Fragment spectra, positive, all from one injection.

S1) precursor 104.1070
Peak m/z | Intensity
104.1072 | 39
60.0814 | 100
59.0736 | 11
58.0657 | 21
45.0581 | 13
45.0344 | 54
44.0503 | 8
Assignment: Level 2: Choline | C5H14NO | [M]+ | C[N+](C)(C)CCO. Belongs to Organonitrogen compounds. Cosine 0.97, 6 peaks. It comes off at 279 s.
Peak assignments: 44.0503 C2H6N+ loss of C3H8O | 45.0344 C2H5O+ loss of C3H9N | 58.0657 C3H8N+ dimethyliminium | 60.0814 C3H10N+ protonated trimethylamine | 104.1072 C5H14NO+ precursor

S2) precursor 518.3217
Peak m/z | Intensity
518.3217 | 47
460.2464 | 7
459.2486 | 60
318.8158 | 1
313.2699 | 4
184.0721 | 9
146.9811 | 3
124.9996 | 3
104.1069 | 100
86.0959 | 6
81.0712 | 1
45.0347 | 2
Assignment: [M+Na]+ of LPC 16:0, C24H50NO7P; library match, given at the level the spectrum supports. Branching and the place of the chain on the backbone are not determined. Compound class: lysophosphatidylcholine. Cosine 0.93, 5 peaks. It comes off at 321 s.
Peak assignments: 86.0959 C5H12N+ | 104.1069 C5H14NO+ | 146.9811 C2H5NaO4P+ | 459.2486 C21H41NaO7P+ loss of C3H9N | 518.3217 C24H50NNaO7P+ precursor

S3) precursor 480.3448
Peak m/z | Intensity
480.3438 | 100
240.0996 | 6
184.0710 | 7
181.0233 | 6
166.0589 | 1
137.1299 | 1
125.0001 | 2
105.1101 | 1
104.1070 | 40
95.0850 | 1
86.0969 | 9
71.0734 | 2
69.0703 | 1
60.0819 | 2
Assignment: Ion formula C24H51NO6P+; adduct and structure open. Class: Glycerophospholipids. It comes off at 357 s.
Peak assignments: 86.0969 C5H12N+ | 104.1070 C5H14NO+ | 125.0001 C2H6O4P+ | 240.0996 C8H19NO5P+ | 480.3438 C24H51NO6P+ precursor

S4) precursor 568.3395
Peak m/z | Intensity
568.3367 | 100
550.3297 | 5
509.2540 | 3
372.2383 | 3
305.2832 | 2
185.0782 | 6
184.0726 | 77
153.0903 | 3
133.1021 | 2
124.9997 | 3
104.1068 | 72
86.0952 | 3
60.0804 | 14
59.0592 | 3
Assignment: LPC 22:6, C30H50NO7P, [M+H]+; lysophosphatidylcholine by its class-specific fragments. The chain is known only by its carbons and double bonds. It comes off at 294 s.
Peak assignments: 60.0804 C3H10N+ | 104.1068 C5H14NO+ | 184.0726 C5H15NO4P+ | 550.3297 C30H49NO6P+ loss of H2O | 568.3367 C30H51NO7P+ precursor

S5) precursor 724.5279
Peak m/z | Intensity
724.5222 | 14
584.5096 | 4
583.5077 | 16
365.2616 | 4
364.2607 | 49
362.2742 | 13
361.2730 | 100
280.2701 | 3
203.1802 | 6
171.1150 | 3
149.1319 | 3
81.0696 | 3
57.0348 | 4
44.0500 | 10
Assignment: C41H75NO7P+; most likely C41H74NO7P as [M+H]+. No structure assigned. Class: Glycerophospholipids. It comes off at 302 s.
Peak assignments: 44.0500 C2H6N+ | 203.1802 C15H23+ | 361.2730 C23H37O3+ | 583.5077 C39H67O3+ | 724.5222 C41H75NO7P+ precursor

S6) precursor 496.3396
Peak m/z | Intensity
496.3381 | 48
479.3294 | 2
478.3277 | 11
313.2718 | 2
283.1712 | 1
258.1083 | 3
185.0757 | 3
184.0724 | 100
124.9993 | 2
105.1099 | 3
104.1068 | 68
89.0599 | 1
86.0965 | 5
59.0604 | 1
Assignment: lysophosphatidylcholine; LPC 16:0; C24H50NO7P; [M+H]+. It comes off at 347 s.
Peak assignments: 86.0965 C5H12N+ | 104.1068 C5H14NO+ | 184.0724 C5H15NO4P+ | 478.3277 C24H49NO6P+ loss of H2O | 496.3381 C24H51NO7P+ precursor

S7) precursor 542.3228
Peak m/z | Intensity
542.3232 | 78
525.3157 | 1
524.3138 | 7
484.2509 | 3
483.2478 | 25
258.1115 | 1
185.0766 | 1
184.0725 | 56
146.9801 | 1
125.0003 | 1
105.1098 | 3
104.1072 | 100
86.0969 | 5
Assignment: [M+H]+ of LPC 20:5, C28H48NO7P; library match, given at the level the spectrum supports. Double-bond position and branching are not determined. Class: lysophosphatidylcholine. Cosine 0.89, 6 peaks. It comes off at 368 s.
Peak assignments: 86.0969 C5H12N+ | 104.1072 C5H14NO+ | 125.0003 C2H6O4P+ | 184.0725 C5H15NO4P+ | 258.1115 C15H16NO3+ | 524.3138 C28H47NO6P+ loss of H2O | 542.3232 C28H49NO7P+ precursor

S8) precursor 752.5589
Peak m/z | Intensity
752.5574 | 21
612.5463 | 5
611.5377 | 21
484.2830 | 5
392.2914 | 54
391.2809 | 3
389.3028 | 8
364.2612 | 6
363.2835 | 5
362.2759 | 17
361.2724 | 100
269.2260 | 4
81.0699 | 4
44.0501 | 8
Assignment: [M+H]+ of PE O-38:5, C43H78NO7P. It comes off at 298 s.
Peak assignments: 44.0501 C2H6N+ | 361.2724 C23H37O3+ | 389.3028 C25H41O3+ | 392.2914 C20H43NO4P+ | 484.2830 C25H43NO6P+ | 611.5377 C41H71O3+ | 612.5463 C37H75NO3P+ | 752.5574 C43H79NO7P+ precursor

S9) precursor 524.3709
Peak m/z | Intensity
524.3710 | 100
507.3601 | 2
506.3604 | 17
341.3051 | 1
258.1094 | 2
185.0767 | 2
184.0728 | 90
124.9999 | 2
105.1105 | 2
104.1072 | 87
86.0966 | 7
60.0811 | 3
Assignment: [M+H]+ of LPC 18:0, C26H54NO7P (rule-based lipid annotation). It comes off at 300 s.
Peak assignments: 86.0966 C5H12N+ | 104.1072 C5H14NO+ | 184.0728 C5H15NO4P+ | 506.3604 C26H53NO6P+ loss of H2O | 524.3710 C26H55NO7P+ precursor

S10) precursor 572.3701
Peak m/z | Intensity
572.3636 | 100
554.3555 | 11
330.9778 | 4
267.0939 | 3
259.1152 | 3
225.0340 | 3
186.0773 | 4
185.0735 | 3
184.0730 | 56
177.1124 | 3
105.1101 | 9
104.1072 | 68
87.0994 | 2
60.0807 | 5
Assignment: lysophosphatidylcholine; LPC 22:4; C30H54NO7P; [M+H]+. Double-bond position and branching are not determined. It comes off at 365 s.
Peak assignments: 60.0807 C3H10N+ | 104.1072 C5H14NO+ | 184.0730 C5H15NO4P+ | 572.3636 C30H55NO7P+ precursor

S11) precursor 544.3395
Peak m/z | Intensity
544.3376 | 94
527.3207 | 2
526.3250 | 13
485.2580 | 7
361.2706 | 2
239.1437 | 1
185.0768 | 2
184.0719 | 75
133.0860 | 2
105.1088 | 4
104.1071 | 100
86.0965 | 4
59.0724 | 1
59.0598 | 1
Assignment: lysophosphatidylcholine; LPC 20:4; C28H50NO7P; [M+H]+. It comes off at 318 s.
Peak assignments: 86.0965 C5H12N+ | 104.1071 C5H14NO+ | 184.0719 C5H15NO4P+ | 544.3376 C28H51NO7P+ precursor

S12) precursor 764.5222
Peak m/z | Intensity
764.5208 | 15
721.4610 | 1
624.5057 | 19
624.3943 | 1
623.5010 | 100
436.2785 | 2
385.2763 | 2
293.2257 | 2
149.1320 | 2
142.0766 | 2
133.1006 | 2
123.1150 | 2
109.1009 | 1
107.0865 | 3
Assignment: Fragments are those of a phosphatidylethanolamine. Mass fits PE 38:6, C43H74NO8P, as [M+H]+. It comes off at 310 s.

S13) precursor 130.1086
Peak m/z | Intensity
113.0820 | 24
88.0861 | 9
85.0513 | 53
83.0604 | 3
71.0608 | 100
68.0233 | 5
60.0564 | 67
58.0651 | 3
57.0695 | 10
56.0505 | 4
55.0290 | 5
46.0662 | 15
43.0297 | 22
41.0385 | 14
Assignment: C4H12N5+; most likely C4H11N5 as [M+H]+. No structure assigned. Class: Organonitrogen compounds. It comes off at 328 s.
Peak assignments: 55.0290 C2H3N2+ loss of C2H9N3 | 71.0608 C3H7N2+ loss of CH5N3 | 88.0861 C3H10N3+ loss of CH2N2 | 113.0820 C4H9N4+ loss of NH3

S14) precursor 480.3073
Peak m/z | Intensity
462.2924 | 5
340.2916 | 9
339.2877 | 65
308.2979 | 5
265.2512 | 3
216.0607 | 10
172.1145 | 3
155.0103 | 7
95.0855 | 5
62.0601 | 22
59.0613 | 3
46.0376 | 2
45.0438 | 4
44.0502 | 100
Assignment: [M+H]+ of LPE 18:1, C23H46NO7P (rule-based lipid annotation). The chain is known only by its carbons and double bonds. It comes off at 412 s.
Peak assignments: 44.0502 C2H6N+ | 62.0601 C2H8NO+ | 95.0855 C7H11+ | 155.0103 C3H8O5P+ | 339.2877 C21H39O3+

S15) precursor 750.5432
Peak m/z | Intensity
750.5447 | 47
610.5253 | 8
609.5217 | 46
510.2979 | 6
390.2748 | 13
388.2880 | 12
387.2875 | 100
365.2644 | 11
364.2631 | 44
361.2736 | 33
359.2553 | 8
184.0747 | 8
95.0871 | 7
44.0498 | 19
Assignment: Ion formula C43H77NO7P+; adduct and structure open. Class: Glycerophospholipids. It comes off at 301 s.
Peak assignments: 44.0498 C2H6N+ | 184.0747 C12H10NO+ | 359.2553 C23H35O3+ | 361.2736 C23H37O3+ | 364.2631 C25H34NO+ | 387.2875 C25H39O3+ | 390.2748 C20H41NO4P+ | 510.2979 C27H45NO6P+ | 750.5447 C43H77NO7P+ precursor

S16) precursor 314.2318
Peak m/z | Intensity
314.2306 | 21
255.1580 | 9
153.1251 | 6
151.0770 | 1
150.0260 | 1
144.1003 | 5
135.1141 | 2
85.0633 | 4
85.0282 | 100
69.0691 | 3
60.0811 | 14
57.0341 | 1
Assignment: Ion formula C17H32NO4+; adduct and structure open. Class: Fatty Acyls. It comes off at 281 s.
Peak assignments: 60.0811 C3H10N+ | 85.0282 C4H5O2+ | 255.1580 C14H23O4+ loss of C3H9N | 314.2306 C17H32NO4+ precursor

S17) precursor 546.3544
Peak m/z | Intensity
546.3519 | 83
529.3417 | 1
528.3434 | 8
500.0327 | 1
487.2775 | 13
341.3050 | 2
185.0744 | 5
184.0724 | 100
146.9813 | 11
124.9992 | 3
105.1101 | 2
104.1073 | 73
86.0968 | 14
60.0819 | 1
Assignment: C28H53NO7P+; most likely C28H52NO7P as [M+H]+. No structure assigned. Class: Glycerophospholipids. It comes off at 357 s.
Peak assignments: 86.0968 C5H12N+ | 104.1073 C5H14NO+ | 184.0724 C5H15NO4P+ | 528.3434 C28H51NO6P+ loss of H2O | 546.3519 C28H53NO7P+ precursor

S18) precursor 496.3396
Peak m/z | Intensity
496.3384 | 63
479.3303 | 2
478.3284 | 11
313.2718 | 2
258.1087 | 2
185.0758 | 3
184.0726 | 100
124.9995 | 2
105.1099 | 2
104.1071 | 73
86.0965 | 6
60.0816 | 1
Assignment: lysophosphatidylcholine; LPC 16:0; C24H50NO7P; [M+H]+. It comes off at 310 s.
Peak assignments: 86.0965 C5H12N+ | 104.1071 C5H14NO+ | 184.0726 C5H15NO4P+ | 478.3284 C24H49NO6P+ loss of H2O | 496.3384 C24H51NO7P+ precursor

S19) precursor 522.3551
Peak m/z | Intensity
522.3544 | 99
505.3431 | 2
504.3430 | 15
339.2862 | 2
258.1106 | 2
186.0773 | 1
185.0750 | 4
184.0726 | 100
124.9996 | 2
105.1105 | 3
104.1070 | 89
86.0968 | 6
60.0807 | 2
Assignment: Level 3: LPC 18:1 | C26H52NO7P | [M+H]+. The chain is known only by its carbons and double bonds. It comes off at 308 s.
Peak assignments: 86.0968 C5H12N+ | 104.1070 C5H14NO+ | 184.0726 C5H15NO4P+ | 504.3430 C26H51NO6P+ loss of H2O | 522.3544 C26H53NO7P+ precursor

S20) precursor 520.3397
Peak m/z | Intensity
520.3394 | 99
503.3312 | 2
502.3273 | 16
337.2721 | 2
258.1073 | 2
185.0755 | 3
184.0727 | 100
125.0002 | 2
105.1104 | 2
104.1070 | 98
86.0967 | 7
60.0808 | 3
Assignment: Lipid: LPC 18:2 (C26H50NO7P, [M+H]+). It comes off at 314 s.
Peak assignments: 86.0967 C5H12N+ | 104.1070 C5H14NO+ | 184.0727 C5H15NO4P+ | 502.3273 C26H49NO6P+ loss of H2O | 520.3394 C26H51NO7P+ precursor

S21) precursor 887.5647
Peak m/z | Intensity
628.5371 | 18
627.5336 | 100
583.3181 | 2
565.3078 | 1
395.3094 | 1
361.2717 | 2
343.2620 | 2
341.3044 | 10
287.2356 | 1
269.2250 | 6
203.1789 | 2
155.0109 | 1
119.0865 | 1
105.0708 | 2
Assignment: C47H84O13P+; most likely C47H83O13P as [M+H]+. No structure assigned. Class: Glycerophospholipids. It comes off at 423 s.
Peak assignments: 269.2250 C20H29+ | 341.3044 C21H41O3+ | 627.5336 C41H71O4+

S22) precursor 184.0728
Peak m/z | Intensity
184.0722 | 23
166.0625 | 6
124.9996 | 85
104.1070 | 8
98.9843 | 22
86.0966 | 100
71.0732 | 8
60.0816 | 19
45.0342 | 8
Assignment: Ion formula C5H15NO4P+; adduct and structure open. Possibly formed in the source. It comes off at 360 s.
Peak assignments: 45.0342 C2H5O+ | 60.0816 C3H10N+ | 86.0966 C5H12N+ loss of H3PO4 | 98.9843 H4O4P+ loss of C5H11N | 104.1070 C5H14NO+ loss of HPO3 | 124.9996 C2H6O4P+ loss of C3H9N | 166.0625 C5H13NO3P+ loss of H2O | 184.0722 C5H15NO4P+ precursor

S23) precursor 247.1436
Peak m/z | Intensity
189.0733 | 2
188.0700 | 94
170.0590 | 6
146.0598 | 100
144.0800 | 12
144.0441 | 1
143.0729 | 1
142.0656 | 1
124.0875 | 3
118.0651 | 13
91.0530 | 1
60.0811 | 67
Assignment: C14H18N2O2, seen as [M+H]+. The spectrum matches Hypaphorine, C[N+](C)(C)C(Cc1c[nH]c2ccccc12)C(=O)[O-] (MSI level 2). (Carboxylic acids and derivatives). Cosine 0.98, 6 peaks. It comes off at 355 s.
Peak assignments: 60.0811 C3H10N+ protonated trimethylamine | 118.0651 C8H8N+ (piece *c1c[nH]c2ccccc12) | 144.0800 C10H10N+ | 146.0598 C9H8NO+ | 170.0590 C11H8NO+ loss of C3H11NO | 188.0700 C11H10NO2+ loss of C3H9N

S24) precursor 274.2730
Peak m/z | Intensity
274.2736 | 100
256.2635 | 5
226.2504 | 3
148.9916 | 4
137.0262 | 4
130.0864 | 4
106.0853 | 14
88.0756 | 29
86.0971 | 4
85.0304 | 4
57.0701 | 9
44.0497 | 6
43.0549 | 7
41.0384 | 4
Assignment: Ion formula C16H36NO2+; adduct and structure open. Class: Fatty Acyls. It comes off at 326 s.
Peak assignments: 41.0384 C3H5+ | 43.0549 C3H7+ | 57.0701 C4H9+ | 256.2635 C16H34NO+ loss of H2O | 274.2736 C16H36NO2+ precursor

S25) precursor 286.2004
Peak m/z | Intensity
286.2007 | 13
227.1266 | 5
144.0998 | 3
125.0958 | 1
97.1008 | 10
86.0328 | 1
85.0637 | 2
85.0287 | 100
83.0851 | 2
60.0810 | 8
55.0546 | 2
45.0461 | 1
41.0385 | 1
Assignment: Ion formula C15H28NO4+; adduct and structure open. Class: Fatty Acyls. It comes off at 316 s.
Peak assignments: 60.0810 C3H10N+ | 85.0287 C4H5O2+ | 97.1008 C7H13+ | 227.1266 C12H19O4+ loss of C3H9N | 286.2007 C15H28NO4+ precursor

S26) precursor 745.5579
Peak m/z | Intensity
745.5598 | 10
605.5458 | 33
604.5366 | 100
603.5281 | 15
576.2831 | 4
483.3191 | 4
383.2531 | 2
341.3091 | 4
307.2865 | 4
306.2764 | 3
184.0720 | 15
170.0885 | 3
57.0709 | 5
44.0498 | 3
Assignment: Unassigned. It comes off at 316 s.

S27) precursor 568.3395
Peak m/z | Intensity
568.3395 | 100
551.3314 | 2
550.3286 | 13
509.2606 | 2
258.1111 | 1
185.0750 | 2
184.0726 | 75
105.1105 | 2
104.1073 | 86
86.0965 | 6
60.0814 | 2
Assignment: [M+H]+ of LPC 22:6, C30H50NO7P (rule-based lipid annotation). It comes off at 361 s.
Peak assignments: 86.0965 C5H12N+ | 104.1073 C5H14NO+ | 184.0726 C5H15NO4P+ | 550.3286 C30H49NO6P+ loss of H2O | 568.3395 C30H51NO7P+ precursor

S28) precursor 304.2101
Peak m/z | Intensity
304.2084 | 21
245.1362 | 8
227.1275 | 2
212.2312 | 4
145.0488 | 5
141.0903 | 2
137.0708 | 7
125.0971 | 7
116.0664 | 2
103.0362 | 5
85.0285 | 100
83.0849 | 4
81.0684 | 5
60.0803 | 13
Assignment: Lipid: CAR 8:0;O (C15H29NO5, [M+H]+). It comes off at 406 s.
Peak assignments: 60.0803 C3H10N+ | 85.0285 C4H5O2+ | 145.0488 C6H9O4+ | 304.2084 C15H30NO5+ precursor

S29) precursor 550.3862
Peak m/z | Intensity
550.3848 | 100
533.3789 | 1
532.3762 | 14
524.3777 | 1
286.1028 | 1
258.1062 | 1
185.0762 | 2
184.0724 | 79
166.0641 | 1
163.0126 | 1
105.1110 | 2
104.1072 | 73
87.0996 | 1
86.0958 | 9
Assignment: lysophosphatidylcholine; LPC 20:1; C28H56NO7P; [M+H]+. It comes off at 364 s.
Peak assignments: 86.0958 C5H12N+ | 104.1072 C5H14NO+ | 184.0724 C5H15NO4P+ | 532.3762 C28H55NO6P+ loss of H2O | 550.3848 C28H57NO7P+ precursor

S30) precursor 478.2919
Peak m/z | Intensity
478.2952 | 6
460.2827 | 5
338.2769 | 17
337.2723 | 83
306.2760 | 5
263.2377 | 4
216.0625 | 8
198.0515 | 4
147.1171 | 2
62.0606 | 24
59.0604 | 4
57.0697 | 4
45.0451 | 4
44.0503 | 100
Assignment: lysophosphatidylethanolamine; LPE 18:2; C23H44NO7P; [M+H]+. Double-bond position and branching are not determined. It comes off at 414 s.
Peak assignments: 44.0503 C2H6N+ | 62.0606 C2H8NO+ | 198.0515 C5H13NO5P+ | 216.0625 C5H15NO6P+ | 337.2723 C21H37O3+ | 460.2827 C23H43NO6P+ loss of H2O | 478.2952 C23H45NO7P+ precursor

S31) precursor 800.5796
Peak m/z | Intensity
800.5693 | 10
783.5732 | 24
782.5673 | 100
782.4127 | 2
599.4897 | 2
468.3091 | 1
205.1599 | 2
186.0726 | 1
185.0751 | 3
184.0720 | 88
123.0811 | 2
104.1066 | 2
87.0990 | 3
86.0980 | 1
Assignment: Unassigned. It comes off at 272 s.

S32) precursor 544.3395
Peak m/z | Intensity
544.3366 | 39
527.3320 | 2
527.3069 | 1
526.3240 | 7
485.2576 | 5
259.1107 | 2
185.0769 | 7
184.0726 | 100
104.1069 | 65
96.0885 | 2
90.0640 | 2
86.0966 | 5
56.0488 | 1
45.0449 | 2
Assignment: lysophosphatidylcholine; LPC 20:4; C28H50NO7P; [M+H]+. It comes off at 286 s.
Peak assignments: 86.0966 C5H12N+ | 104.1069 C5H14NO+ | 184.0726 C5H15NO4P+ | 544.3366 C28H51NO7P+ precursor

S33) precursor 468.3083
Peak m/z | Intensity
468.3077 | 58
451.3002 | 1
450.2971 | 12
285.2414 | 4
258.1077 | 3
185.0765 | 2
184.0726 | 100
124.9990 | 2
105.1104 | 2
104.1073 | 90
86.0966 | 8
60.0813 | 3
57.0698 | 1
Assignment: Lipid: LPC 14:0 (C22H46NO7P, [M+H]+). It comes off at 380 s.
Peak assignments: 86.0966 C5H12N+ | 104.1073 C5H14NO+ | 184.0726 C5H15NO4P+ | 450.2971 C22H45NO6P+ loss of H2O | 468.3077 C22H47NO7P+ precursor

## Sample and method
Source: Homo sapiens
Acquired on: 6545 Q-TOF LC/MS
Dataset: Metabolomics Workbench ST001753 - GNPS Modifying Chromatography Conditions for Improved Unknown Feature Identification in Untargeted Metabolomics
